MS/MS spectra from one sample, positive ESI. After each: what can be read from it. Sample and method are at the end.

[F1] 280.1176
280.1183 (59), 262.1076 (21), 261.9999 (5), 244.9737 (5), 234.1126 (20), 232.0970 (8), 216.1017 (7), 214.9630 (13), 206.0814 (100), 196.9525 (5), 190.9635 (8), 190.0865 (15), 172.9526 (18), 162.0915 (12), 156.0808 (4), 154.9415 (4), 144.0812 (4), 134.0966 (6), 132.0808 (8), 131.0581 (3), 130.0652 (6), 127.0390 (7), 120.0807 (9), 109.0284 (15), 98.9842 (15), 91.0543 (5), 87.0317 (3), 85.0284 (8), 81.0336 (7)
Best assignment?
The ion is C14H18NO5+. RT 4.8 min.

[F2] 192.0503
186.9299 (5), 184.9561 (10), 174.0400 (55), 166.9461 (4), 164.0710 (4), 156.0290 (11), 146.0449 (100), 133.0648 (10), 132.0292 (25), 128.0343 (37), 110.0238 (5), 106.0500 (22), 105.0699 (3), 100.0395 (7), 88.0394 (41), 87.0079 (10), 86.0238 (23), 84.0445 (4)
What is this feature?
C6H10NO6+; most likely C6H9NO6 as [M+H]+. No structure assigned. Likely class: Carboxylic acids and derivatives. RT 4.8 min.
Candidates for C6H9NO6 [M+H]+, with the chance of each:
0.23 2-amino-3-(2-carboxyacetyl)oxypropanoic acid, NC(COC(=O)CC(=O)O)C(=O)O
0.09 O=C(O)CC(=O)NC(CO)C(=O)O (in silico)
0.68 not listed

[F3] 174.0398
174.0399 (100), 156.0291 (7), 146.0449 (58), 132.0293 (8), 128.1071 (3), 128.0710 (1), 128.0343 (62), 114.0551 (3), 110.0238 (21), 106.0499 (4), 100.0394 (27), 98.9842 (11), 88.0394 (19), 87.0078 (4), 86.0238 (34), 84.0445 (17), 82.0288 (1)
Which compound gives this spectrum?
The ion is C6H8NO5+. RT 4.9 min.
Candidates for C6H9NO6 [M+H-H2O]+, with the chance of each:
0.26 2-amino-3-(2-carboxyacetyl)oxypropanoic acid, NC(COC(=O)CC(=O)O)C(=O)O
0.07 O=C(O)CC(=O)NC(CO)C(=O)O (in silico)
0.67 not listed

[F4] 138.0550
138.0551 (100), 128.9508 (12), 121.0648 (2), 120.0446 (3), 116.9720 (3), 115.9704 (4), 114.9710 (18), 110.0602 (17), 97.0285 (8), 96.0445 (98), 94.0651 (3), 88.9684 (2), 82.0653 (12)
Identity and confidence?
The ion is C7H8NO2+. RT 4.9 min.
Candidates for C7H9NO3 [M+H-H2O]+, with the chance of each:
0.06 3-(2H-oxazin-4-yl)propanoic acid, O=C(O)CCC1=CNOC=C1
0.05 5-acetamidopenta-2,4-dienoic acid, CC(=O)NC=CC=CC(=O)O
0.89 not listed

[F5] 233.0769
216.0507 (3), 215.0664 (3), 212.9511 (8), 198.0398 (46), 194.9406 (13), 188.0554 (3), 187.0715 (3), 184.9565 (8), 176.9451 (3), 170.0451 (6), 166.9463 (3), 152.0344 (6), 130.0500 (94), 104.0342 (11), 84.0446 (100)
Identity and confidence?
C8H13N2O6+; most likely C8H12N2O6 as [M+H]+. No structure assigned. Likely class: Carboxylic acids and derivatives. RT 5.0 min.
Candidates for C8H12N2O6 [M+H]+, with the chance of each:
0.19 5-amino-2-[(2-carboxyacetyl)amino]-5-oxopentanoic acid, NC(=O)CCC(NC(=O)CC(=O)O)C(=O)O (in silico)
0.81 not listed

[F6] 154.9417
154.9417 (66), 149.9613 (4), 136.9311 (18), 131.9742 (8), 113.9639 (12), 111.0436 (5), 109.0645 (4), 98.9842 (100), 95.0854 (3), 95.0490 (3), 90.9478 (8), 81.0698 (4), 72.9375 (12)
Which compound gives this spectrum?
No confident match or formula. RT 5.0 min.

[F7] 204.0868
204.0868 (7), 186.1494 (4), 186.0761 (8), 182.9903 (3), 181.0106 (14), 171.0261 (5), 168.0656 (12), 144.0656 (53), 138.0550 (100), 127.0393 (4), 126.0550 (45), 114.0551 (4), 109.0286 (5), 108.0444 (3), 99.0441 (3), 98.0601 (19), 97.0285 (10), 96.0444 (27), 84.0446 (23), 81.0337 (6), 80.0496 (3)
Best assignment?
Putatively N-acetylglucosamine (C8H15NO6, [M+H-H2O]+): CC(=O)NC1C(O)OC(CO)C(O)C1O Alternative with the same formula: N-Acetyl-D-Mannosamine (CC(O)=NC(C=O)C(O)C(O)C(O)CO). Class: Organic oxygen compounds > Organooxygen compounds. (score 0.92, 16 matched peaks). RT 5.0 min.

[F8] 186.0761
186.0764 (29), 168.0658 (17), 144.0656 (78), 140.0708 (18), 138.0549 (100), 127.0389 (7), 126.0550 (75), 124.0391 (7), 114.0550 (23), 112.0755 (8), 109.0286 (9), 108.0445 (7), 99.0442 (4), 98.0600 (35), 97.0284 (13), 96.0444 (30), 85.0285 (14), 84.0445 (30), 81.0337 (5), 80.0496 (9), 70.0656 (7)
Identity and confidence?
The ion is C8H12NO4+. Likely class: Organooxygen compounds. RT 5.0 min.
Candidates, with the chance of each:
0.30 N-acetylglucosamine, CC(=O)NC1C(O)OC(CO)C(O)C1O as [M+H-2H2O]+
0.13 N-Acetyl-D-Mannosamine, CC(=O)NC(C=O)C(O)C(O)C(O)CO as [M+H-2H2O]+
0.09 CC(=O)NC1C2OCC(O2)C(O)C1O as [M+H-H2O]+
0.08 2-Acetamidoglucal, CC(=O)NC1=COC(CO)C(O)C1O as [M+H-H2O]+
0.06 CC(=O)NC1=CC(O)C(CO)OC1O as [M+H-H2O]+
0.34 not listed

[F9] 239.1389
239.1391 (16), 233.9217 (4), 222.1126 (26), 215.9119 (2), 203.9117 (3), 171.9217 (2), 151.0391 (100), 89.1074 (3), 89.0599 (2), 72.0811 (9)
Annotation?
C12H19N2O3+; most likely C12H18N2O3 as [M+H]+. No structure assigned. RT 5.2 min.
Candidates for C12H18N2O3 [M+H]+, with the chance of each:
0.21 COc1cc(C(=O)NCCCCN)ccc1O (in silico)
0.79 not listed

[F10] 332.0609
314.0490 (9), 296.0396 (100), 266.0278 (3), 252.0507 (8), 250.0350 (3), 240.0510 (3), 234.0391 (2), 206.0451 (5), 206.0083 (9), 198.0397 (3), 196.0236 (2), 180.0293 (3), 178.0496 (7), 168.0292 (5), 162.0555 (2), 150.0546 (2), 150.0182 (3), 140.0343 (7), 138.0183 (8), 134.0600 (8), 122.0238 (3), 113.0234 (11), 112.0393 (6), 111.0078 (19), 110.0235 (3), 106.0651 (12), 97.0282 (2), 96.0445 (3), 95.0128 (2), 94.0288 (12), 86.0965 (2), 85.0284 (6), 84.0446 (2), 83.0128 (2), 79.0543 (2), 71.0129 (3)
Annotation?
The ion is C12H14NO10+. RT 5.3 min.

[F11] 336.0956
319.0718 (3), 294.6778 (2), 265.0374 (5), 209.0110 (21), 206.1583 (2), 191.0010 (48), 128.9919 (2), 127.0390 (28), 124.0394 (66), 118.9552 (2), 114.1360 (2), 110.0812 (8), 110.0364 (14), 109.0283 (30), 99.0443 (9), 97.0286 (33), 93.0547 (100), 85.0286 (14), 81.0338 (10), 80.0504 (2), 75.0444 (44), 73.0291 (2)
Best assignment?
The ion is C9H22NO10S+. Likely class: Glycerolipids. RT 5.3 min.

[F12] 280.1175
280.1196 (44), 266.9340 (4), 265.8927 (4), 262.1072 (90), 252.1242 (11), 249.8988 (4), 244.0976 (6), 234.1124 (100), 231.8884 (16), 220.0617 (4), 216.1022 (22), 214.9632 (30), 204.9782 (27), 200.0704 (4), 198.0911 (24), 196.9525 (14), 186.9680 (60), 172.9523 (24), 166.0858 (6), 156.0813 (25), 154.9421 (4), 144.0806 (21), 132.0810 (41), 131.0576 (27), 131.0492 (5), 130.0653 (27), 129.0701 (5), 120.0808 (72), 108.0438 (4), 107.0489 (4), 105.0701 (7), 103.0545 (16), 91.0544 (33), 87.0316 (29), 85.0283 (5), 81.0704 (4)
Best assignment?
Tentative composition C14H18NO5+. Likely class: Carboxylic acids and derivatives. RT 5.6 min.
Candidates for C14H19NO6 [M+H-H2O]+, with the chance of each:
0.10 O=C(O)C(Cc1ccccc1)NCC(=O)C(O)C(O)CO
0.09 O=C(O)C(Cc1ccccc1)NCC1(O)OCC(O)C1O
0.81 not listed

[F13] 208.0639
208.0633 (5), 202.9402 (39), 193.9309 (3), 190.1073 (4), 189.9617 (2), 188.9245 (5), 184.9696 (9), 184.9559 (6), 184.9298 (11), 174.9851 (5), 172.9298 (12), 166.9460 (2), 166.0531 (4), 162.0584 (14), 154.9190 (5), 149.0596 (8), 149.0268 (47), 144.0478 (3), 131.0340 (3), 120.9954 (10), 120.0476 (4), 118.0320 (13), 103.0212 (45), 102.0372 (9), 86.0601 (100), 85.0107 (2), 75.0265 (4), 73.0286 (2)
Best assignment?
C7H14NO4S+; most likely C7H13NO4S as [M+H]+. No structure assigned. Likely class: Carboxylic acids and derivatives. RT 5.6 min.
Candidates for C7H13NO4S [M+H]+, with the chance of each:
0.17 CC(=O)NCCSCC(O)C(=O)O (in silico)
0.04 S-(2-Hydroxyethyl)-N-acetyl-cysteine, CC(=O)NC(CSCCO)C(=O)O
0.79 not listed

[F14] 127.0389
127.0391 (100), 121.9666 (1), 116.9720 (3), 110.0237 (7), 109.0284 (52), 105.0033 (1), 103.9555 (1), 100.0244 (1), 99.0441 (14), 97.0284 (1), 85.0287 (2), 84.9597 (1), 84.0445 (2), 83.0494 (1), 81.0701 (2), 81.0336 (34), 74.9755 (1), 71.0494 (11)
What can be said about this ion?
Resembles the [M+H]+ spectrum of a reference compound (Cc1cc(O)c(C)o1, m/z 113.0597); the precursor differs by +O -H2. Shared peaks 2, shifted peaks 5. That gives C6H6O3 ([M+H]+). The scaffold is a hypothesis. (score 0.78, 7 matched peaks). RT 5.8 min.

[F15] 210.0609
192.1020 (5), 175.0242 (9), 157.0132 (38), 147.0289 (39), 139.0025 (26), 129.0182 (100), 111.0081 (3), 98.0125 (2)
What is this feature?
C6H8O7, seen as [M+NH4]+. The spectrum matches Citric acid, O=C(O)CC(O)(CC(=O)O)C(=O)O (MSI level 2). Class: Organic acids and derivatives / Carboxylic acids and derivatives. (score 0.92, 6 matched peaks). RT 5.8 min.

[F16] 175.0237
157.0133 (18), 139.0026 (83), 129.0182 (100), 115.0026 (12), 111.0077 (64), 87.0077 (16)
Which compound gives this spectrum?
The ion is C6H7O6+. Possibly formed in the source. RT 5.8 min.

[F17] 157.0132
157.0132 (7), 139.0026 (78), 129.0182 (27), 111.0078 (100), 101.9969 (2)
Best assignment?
The ion is C6H5O5+. Possibly formed in the source. RT 5.8 min.

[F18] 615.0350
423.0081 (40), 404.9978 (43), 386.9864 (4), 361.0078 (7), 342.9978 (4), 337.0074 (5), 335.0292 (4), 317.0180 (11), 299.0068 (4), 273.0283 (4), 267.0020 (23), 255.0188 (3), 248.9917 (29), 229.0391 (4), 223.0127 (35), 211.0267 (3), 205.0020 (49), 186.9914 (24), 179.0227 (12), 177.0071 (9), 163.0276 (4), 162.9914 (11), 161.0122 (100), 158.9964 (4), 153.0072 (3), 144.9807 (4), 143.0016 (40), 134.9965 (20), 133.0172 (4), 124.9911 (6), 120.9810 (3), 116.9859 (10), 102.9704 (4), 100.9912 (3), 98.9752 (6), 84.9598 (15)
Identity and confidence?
No confident match or formula. RT 5.8 min.

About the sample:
Species: Solanum lycopersicum
Mass spectrometer: Q Exactive
Study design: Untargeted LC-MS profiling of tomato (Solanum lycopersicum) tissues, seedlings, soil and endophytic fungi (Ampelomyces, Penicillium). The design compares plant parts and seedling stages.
Sample: material: Stem; extract: methanol-water (1:1); method: Scherzo column, positive ESI, Q Exactive
Title: Tomato Endophyte Positive Mode
MassIVE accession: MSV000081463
